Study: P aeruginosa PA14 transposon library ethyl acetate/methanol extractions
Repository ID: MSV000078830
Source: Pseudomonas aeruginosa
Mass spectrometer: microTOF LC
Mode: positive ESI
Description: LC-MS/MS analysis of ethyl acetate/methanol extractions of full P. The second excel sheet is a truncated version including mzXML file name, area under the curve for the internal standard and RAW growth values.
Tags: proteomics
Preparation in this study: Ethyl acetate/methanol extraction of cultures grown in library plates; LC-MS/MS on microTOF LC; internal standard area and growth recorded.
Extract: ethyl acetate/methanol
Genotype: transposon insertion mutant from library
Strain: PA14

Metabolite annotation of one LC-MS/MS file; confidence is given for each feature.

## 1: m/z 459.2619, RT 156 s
HIGH (> 25 %)	169.136 263.140 360.193 [C19H26N3O4+]
MID (5–25 %)	70.064 [C4H8N+] 98.060 [C5H8NO+] 195.114 [C10H15N2O2+] 197.132 [C15H17+] 264.142 265.139 361.193
LOW (≤ 5 %)	83.066 126.059 138.053 190.118 198.128 202.122 213.118 217.132 229.162 252.152 328.187 362.209 364.228 433.278
Annotation?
C24H35N4O5+; most likely C24H34N4O5 as [M+H]+. No structure assigned. Class: Polypeptides.
Possible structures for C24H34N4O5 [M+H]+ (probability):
CC(C)C(N)C(=O)N1CCCC1C(=O)N1CCCC1C(=O)NC(Cc1ccccc1)C(=O)O (in silico): 0.23
other: 0.77

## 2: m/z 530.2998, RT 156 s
HIGH (> 25 %)	155.082 [C7H11N2O2+] 229.156 [C11H21N2O3+] 286.178 383.228 [C18H31N4O5+]
MID (5–25 %)	120.083 [C8H10N+] 127.088 [C6H11N2O+] 183.150 [C10H19N2O+] 217.137 230.159 245.132 [C19H17+] 287.181 302.153 [C16H20N3O3+] 384.228 530.293 [C27H40N5O6+ precursor]
LOW (≤ 5 %)	84.079 86.096 165.067 254.109 268.168 269.163 284.144 337.236 365.209 393.206 399.210 407.149 417.213 443.228
Identity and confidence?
C27H40N5O6+; most likely C27H39N5O6 as [M+H]+. No structure assigned. Class: Polypeptides.
Possible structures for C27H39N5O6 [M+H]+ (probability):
CCC(C)C(NC(=O)C1CCCN1C(=O)CNC(=O)C1CCCN1C(=O)C(N)Cc1ccccc1)C(=O)O: 0.30
CC(C)CC(NC(=O)C1CCCN1C(=O)CNC(=O)C1CCCN1C(=O)C(N)Cc1ccccc1)C(=O)O (in silico): 0.07
other: 0.63

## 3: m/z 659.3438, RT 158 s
HIGH (> 25 %)	227.105 344.183
MID (5–25 %)	141.103 [C7H13N2O+] 169.098 [C8H13N2O2+] 199.109 217.134 [C13H17N2O+] 229.121 245.131 [C19H17+] 298.156 316.166 326.175 345.185 491.249 659.341 [C32H47N6O9+ precursor]
LOW (≤ 5 %)	70.067 120.081 [C8H10N+] 183.111 228.108 247.131 317.170 374.176 413.221 492.250 542.267 588.303 [C29H42N5O8+]
Which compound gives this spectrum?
C32H47N6O9+; most likely C32H46N6O9 as [M+H]+. No structure assigned. Class: Carboxylic acids and derivatives.
Possible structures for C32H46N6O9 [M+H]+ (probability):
CC(N)C(=O)N1CCCC1C(=O)NC(Cc1ccccc1)C(=O)N1CCCC1C(=O)NC(CCC(=O)O)C(=O)NC(C(=O)O)C(C)C (in silico): 0.22
other: 0.78

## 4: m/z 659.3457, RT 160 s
HIGH (> 25 %)	227.104 344.184
MID (5–25 %)	120.082 [C8H10N+] 141.103 [C7H13N2O+] 169.098 [C8H13N2O2+] 199.109 [C9H15N2O3+] 217.134 [C13H17N2O+] 229.121 245.127 247.130 298.158 316.165 [C17H22N3O3+] 326.171 345.185 491.252 659.338 [C32H47N6O9+ precursor]
LOW (≤ 5 %)	70.065 170.099 228.105 270.158 346.184 374.167 413.222 492.248 542.265
Which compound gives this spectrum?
C32H47N6O9+; most likely C32H46N6O9 as [M+H]+. No structure assigned. Class: Carboxylic acids and derivatives.
Possible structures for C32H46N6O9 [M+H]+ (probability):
CC(N)C(=O)N1CCCC1C(=O)NC(Cc1ccccc1)C(=O)N1CCCC1C(=O)NC(CCC(=O)O)C(=O)NC(C(=O)O)C(C)C (in silico): 0.22
other: 0.78

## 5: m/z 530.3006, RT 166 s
HIGH (> 25 %)	155.082 [C7H11N2O2+] 229.154 [C11H21N2O3+]
MID (5–25 %)	120.080 [C8H10N+] 127.088 [C6H11N2O+] 230.158 284.137 302.151 [C16H20N3O3+]
LOW (≤ 5 %)	70.063 128.091 156.087 183.148 217.136 245.133 256.142 383.227
Annotation?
C27H40N5O6+; most likely C27H39N5O6 as [M+H]+. No structure assigned. Class: Polypeptides.
Possible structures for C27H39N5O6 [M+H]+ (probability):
CCC(C)C(NC(=O)C1CCCN1C(=O)C(Cc1ccccc1)NC(=O)C1CCCN1C(=O)CN)C(=O)O: 0.49
CC(C)CC(NC(=O)C1CCCN1C(=O)C(Cc1ccccc1)NC(=O)C1CCCN1C(=O)CN)C(=O)O: 0.21
other: 0.30

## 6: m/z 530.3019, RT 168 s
HIGH (> 25 %)	155.082 [C7H11N2O2+] 229.156
MID (5–25 %)	127.088 [C6H11N2O+] 230.158 284.140
LOW (≤ 5 %)	70.065 120.081 156.086 183.150 217.133 245.132 274.157 302.151 376.223
What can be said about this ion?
C27H40N5O6+; most likely C27H39N5O6 as [M+H]+. No structure assigned. Class: Polypeptides.
Possible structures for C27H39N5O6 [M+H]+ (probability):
CCC(C)C(NC(=O)C1CCCN1C(=O)C(Cc1ccccc1)NC(=O)C1CCCN1C(=O)CN)C(=O)O: 0.49
CC(C)CC(NC(=O)C1CCCN1C(=O)C(Cc1ccccc1)NC(=O)C1CCCN1C(=O)CN)C(=O)O: 0.21
other: 0.30

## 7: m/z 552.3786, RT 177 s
HIGH (> 25 %)	183.151 [C10H19N2O+] 211.144 [C11H19N2O2+] 229.155 [C11H21N2O3+]
MID (5–25 %)	86.096 [C5H12N+] 212.144 [C15H18N+] 230.159 306.218 [C17H28N3O2+] 324.227 342.235
LOW (≤ 5 %)	70.060 71.067 98.061 184.155 231.158 244.125 296.234 308.207 309.197 314.103 325.226 [C16H29N4O3+] 421.265 [C23H37N2O5+] 439.289 440.282 552.382 [C28H50N5O6+ precursor]
What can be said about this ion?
C28H50N5O6+; most likely C28H49N5O6 as [M+H]+. No structure assigned.
Possible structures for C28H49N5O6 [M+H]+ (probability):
CC(C)CC(N)C(=O)N1CCCC1C(=O)NC(CC(C)C)C(=O)N1CCCC1C(=O)NC(CC(C)C)C(=O)O: 0.33
CCC(C)C(N)C(=O)N1CCCC1C(=O)NC(C(=O)N1CCCC1C(=O)NC(C(=O)O)C(C)CC)C(C)CC (in silico): 0.10
other: 0.57

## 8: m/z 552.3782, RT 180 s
HIGH (> 25 %)	183.150 [C10H19N2O+] 211.145 [C11H19N2O2+] 229.155 [C11H21N2O3+]
MID (5–25 %)	86.096 [C5H12N+] 98.059 185.124 212.147 230.160 306.215 324.225 552.378 [C28H50N5O6+ precursor]
LOW (≤ 5 %)	70.061 158.172 184.150 198.128 325.146 325.231 340.111 342.241 345.140 352.130 354.142 388.688 421.275 439.293 440.218 471.722 534.373
What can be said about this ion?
C28H50N5O6+; most likely C28H49N5O6 as [M+H]+. No structure assigned.
Possible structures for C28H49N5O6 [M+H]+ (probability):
CC(C)CC(N)C(=O)N1CCCC1C(=O)NC(CC(C)C)C(=O)N1CCCC1C(=O)NC(CC(C)C)C(=O)O: 0.33
CCC(C)C(N)C(=O)N1CCCC1C(=O)NC(C(=O)N1CCCC1C(=O)NC(C(=O)O)C(C)CC)C(C)CC (in silico): 0.10
other: 0.57

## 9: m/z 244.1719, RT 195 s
HIGH (> 25 %)	159.068 172.075 [C11H10NO+] 244.170 [C16H22NO+ precursor]
MID (5–25 %)	160.073 198.091
LOW (≤ 5 %)	130.069 145.052 146.062 158.057 161.078 162.059 168.089 170.058 173.078 175.062 184.076 185.084 186.088 187.062 200.090 201.115 242.152
What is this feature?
HHQ, CCCCCCCc1cc(=O)c2ccccc2[nH]1; C16H21NO, [M+H]+. No standard was run. Class: Quinolines and derivatives.
Possible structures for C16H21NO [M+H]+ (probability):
HHQ, CCCCCCCc1cc(=O)c2ccccc2[nH]1: 0.96
other: 0.04

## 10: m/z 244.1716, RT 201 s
HIGH (> 25 %)	159.068 244.170 [C16H22NO+ precursor]
MID (5–25 %)	160.071 172.076 [C11H10NO+] 173.082 184.073 185.082
LOW (≤ 5 %)	130.064 145.055 146.060 158.059 [C10H8NO+] 183.065 198.092 203.838 242.149
What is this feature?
HHQ, CCCCCCCc1cc(=O)c2ccccc2[nH]1; C16H21NO, [M+H]+. No standard was run. Class: Quinolines and derivatives.
Possible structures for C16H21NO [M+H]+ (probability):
HHQ, CCCCCCCc1cc(=O)c2ccccc2[nH]1: 0.96
other: 0.04

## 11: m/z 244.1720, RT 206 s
HIGH (> 25 %)	159.068 244.172 [C16H22NO+ precursor]
MID (5–25 %)	172.077 [C11H10NO+] 184.074
LOW (≤ 5 %)	131.067 145.047 158.062 [C10H8NO+] 160.070 168.077 173.079 174.084 185.076 186.093 [C12H12NO+] 199.102 242.154
What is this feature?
HHQ, CCCCCCCc1cc(=O)c2ccccc2[nH]1; C16H21NO, [M+H]+. No standard was run. Class: Quinolines and derivatives.
Possible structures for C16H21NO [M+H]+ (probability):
HHQ, CCCCCCCc1cc(=O)c2ccccc2[nH]1: 0.96
other: 0.04

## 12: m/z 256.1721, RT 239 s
HIGH (> 25 %)	159.068 172.078 186.058 256.170 [C17H22NO+ precursor]
MID (5–25 %)	146.059 [C9H8NO+] 158.065 160.073 168.083 173.087 175.062 184.075 [C12H10NO+] 185.080 188.074 196.087 198.091 [C13H12NO+]
LOW (≤ 5 %)	120.042 132.046 147.065 148.069 154.070 156.038 167.071 174.981 187.097 199.101 200.097 201.950 202.081
Best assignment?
The ion is C17H22NO+. Class: Quinolines and derivatives.

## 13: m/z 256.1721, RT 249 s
HIGH (> 25 %)	159.069 172.077 [C11H10NO+]
MID (5–25 %)	173.084 175.064 184.075 [C12H10NO+] 185.083 186.061 256.171 [C17H22NO+ precursor]
LOW (≤ 5 %)	130.064 [C9H8N+] 147.067 160.072 214.122
Annotation?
The ion is C17H22NO+. Class: Quinolines and derivatives.

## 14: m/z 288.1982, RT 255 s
HIGH (> 25 %)	159.067 288.196 [C18H26NO2+ precursor]
MID (5–25 %)	158.060 [C10H8NO+] 160.071 162.058 172.074 [C11H10NO+] 175.061 176.068 183.070 185.081 186.092 [C12H12NO+] 198.090 286.182
LOW (≤ 5 %)	103.050 132.046 [C8H6NO+] 146.060 [C9H8NO+] 156.081 [C11H10N+] 163.061 173.962 174.058 184.071 187.067 188.069 [C11H10NO2+] 199.094 202.087 [C12H12NO2+] 212.101 214.114 285.195
Annotation?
The ion is C18H26NO2+. Class: Quinolines and derivatives.

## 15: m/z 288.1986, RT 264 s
HIGH (> 25 %)	288.195 [C18H26NO2+ precursor]
MID (5–25 %)	159.068 175.064 186.084
LOW (≤ 5 %)	146.060 [C9H8NO+] 147.072 158.059 [C10H8NO+] 160.071 161.074 162.055 [C9H8NO2+] 163.055 172.078 [C11H10NO+] 173.079 174.053 176.071 [C10H10NO2+] 184.072 188.071 [C11H10NO2+] 198.095 199.099 201.117 202.088 [C12H12NO2+] 203.238 212.110 214.136 228.127 229.052 270.180 286.205
What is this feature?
The ion is C18H26NO2+. Class: Quinolines and derivatives.

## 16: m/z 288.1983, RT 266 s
HIGH (> 25 %)	159.068 288.197 [C18H26NO2+ precursor]
MID (5–25 %)	158.057 162.054 [C9H8NO2+] 172.074 [C11H10NO+] 175.062 186.086 286.198
LOW (≤ 5 %)	107.081 130.066 132.083 144.048 147.070 160.080 163.058 173.085 174.072 176.070 [C10H10NO2+] 177.040 184.075 188.068 198.094 202.086 [C12H12NO2+] 203.083 213.021 214.126 227.973 270.169
Which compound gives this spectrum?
The ion is C18H26NO2+. Class: Quinolines and derivatives.

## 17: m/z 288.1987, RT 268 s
HIGH (> 25 %)	159.068 288.197 [C18H26NO2+ precursor]
MID (5–25 %)	162.054 [C9H8NO2+] 172.077 [C11H10NO+] 175.062 186.088 286.211
LOW (≤ 5 %)	120.042 144.041 146.061 [C9H8NO+] 147.068 158.061 [C10H8NO+] 160.072 163.055 173.082 176.066 184.072 187.093 188.072 [C11H10NO2+] 189.075 198.091 200.101 214.125 228.138 242.150 245.166 270.185 [C18H24NO+] 271.194
What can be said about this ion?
The ion is C18H26NO2+. Class: Quinolines and derivatives.

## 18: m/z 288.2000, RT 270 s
HIGH (> 25 %)	159.068 288.198 [C18H26NO2+ precursor]
MID (5–25 %)	162.055 [C9H8NO2+] 172.076 [C11H10NO+] 175.063 186.089 286.207
LOW (≤ 5 %)	144.044 146.060 [C9H8NO+] 147.067 158.061 [C10H8NO+] 160.072 163.060 173.078 174.056 176.070 [C10H10NO2+] 184.075 185.080 187.093 188.074 202.089 214.125 228.139 270.186 [C18H24NO+]
Annotation?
The ion is C18H26NO2+. Class: Quinolines and derivatives.

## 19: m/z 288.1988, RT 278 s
HIGH (> 25 %)	175.064 288.196 [C18H26NO2+ precursor]
MID (5–25 %)	159.067 186.057 188.071 [C11H10NO2+] 286.203
LOW (≤ 5 %)	104.049 146.059 [C9H8NO+] 147.069 158.062 [C10H8NO+] 160.067 161.052 162.056 169.078 172.075 [C11H10NO+] 174.059 176.067 184.078 187.069 189.073 190.078 198.097 200.071 201.080 202.086 [C12H12NO2+] 214.083 216.103 285.207
Annotation?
The ion is C18H26NO2+. Class: Quinolines and derivatives.

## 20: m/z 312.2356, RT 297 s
HIGH (> 25 %)	159.068 172.077 [C11H10NO+] 310.218 312.234 [C21H30NO+ precursor]
MID (5–25 %)	160.074 173.082 184.077 [C12H10NO+] 186.091 [C12H12NO+] 198.093 [C13H12NO+] 210.093
LOW (≤ 5 %)	130.067 145.050 146.060 [C9H8NO+] 158.059 [C10H8NO+] 175.063 183.067 185.083 187.094 188.073 196.074 197.079 200.106 [C13H14NO+] 211.097 212.111 214.123 [C14H16NO+] 224.109 228.144 256.177
Which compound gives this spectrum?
C21H30NO+; most likely C21H29NO as [M+H]+. No structure assigned. Class: Quinolines and derivatives.
Possible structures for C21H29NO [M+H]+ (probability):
CCCCCCCCC=CCCc1cc(=O)c2ccccc2[nH]1 (in silico): 0.08
2-(3'-(2'-hexylcyclopropyl)propyl)-4-hydroxyquinoline, CCCCCCC1CC1CCCc1cc(=O)c2ccccc2[nH]1: 0.07
other: 0.85

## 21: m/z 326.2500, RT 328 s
HIGH (> 25 %)	184.077 [C12H10NO+] 326.248 [C22H32NO+ precursor]
MID (5–25 %)	159.067 172.077 [C11H10NO+] 185.086
LOW (≤ 5 %)	104.902 145.059 149.133 [C11H17+] 160.079 166.067 [C12H8N+] 168.080 [C12H10N+] 169.079 173.085 180.057 186.093 [C12H12NO+] 195.953 198.090 [C13H12NO+] 199.088 212.119 242.985 248.029 263.860 270.206 273.127 284.267 312.907 324.239
Identity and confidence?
C22H32NO+; most likely C22H31NO as [M+H]+. No structure assigned. Class: Quinolines and derivatives.
Possible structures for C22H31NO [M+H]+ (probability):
CCCCCCCCCCCC=Cc1cc(=O)c2ccccc2[nH]1 (in silico): 0.14
3-[(E)-dodec-1-enyl]-2-methyl-1H-quinolin-4-one, CCCCCCCCCCC=Cc1c(C)[nH]c2ccccc2c1=O: 0.05
other: 0.81

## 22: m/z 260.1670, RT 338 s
HIGH (> 25 %)	175.061 188.077 260.165 [C16H22NO2+ precursor]
MID (5–25 %)	145.067 146.060 [C9H8NO+] 147.068 159.062 159.955 176.072 [C10H10NO2+] 178.063 185.053 186.052 189.086 202.983 216.111 218.083 258.154
LOW (≤ 5 %)	203.092
Best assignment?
C16H22NO2+; most likely C16H21NO2 as [M+H]+. No structure assigned.
Possible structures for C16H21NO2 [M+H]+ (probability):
2-heptyl-3-hydroxy-4(1H)-Quinolone, CCCCCCCc1nc2ccccc2c(O)c1O: 0.39
other: 0.61

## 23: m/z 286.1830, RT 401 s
HIGH (> 25 %)	175.063 186.054 [C11H8NO2+] 188.073 [C11H10NO2+] 286.181 [C18H24NO2+ precursor]
MID (5–25 %)	146.062 [C9H8NO+] 147.066 160.076 [C10H10NO+] 162.058 176.061 180.084 184.072 198.091 [C13H12NO+] 200.060 202.089 228.104 [C14H14NO2+] 258.189 284.292
LOW (≤ 5 %)	212.147
Which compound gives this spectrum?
C18H24NO2+; most likely C18H23NO2 as [M+H]+. No structure assigned. Class: Quinolines and derivatives.
Possible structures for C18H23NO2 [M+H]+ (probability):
1-hydroxy-2-(non-1-en-1-yl)quinolin-4-one, CCCCCCCC=Cc1cc(=O)c2ccccc2n1O: 0.25
CCCCCCCC=Cc1[nH]c2ccccc2c(=O)c1O (in silico): 0.09
other: 0.66

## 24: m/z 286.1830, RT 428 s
HIGH (> 25 %)	175.063 186.057 [C11H8NO2+] 286.181 [C18H24NO2+ precursor]
MID (5–25 %)	146.060 [C9H8NO+] 159.066 160.077 [C10H10NO+] 162.051 174.052 176.068 187.063 188.071 [C11H10NO2+] 198.081 200.069 [C12H10NO2+] 214.084 [C13H12NO2+] 214.970 219.990 284.201
LOW (≤ 5 %)	119.073 132.090 142.074 163.058 172.067 184.082 189.082 202.085 [C12H12NO2+] 237.994 270.180 284.311
What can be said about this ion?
C18H24NO2+; most likely C18H23NO2 as [M+H]+. No structure assigned. Class: Quinolines and derivatives.
Possible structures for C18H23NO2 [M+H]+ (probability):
1-hydroxy-2-(non-1-en-1-yl)quinolin-4-one, CCCCCCCC=Cc1cc(=O)c2ccccc2n1O: 0.30
CCCCCCCC=Cc1[nH]c2ccccc2c(=O)c1O (in silico): 0.12
other: 0.58
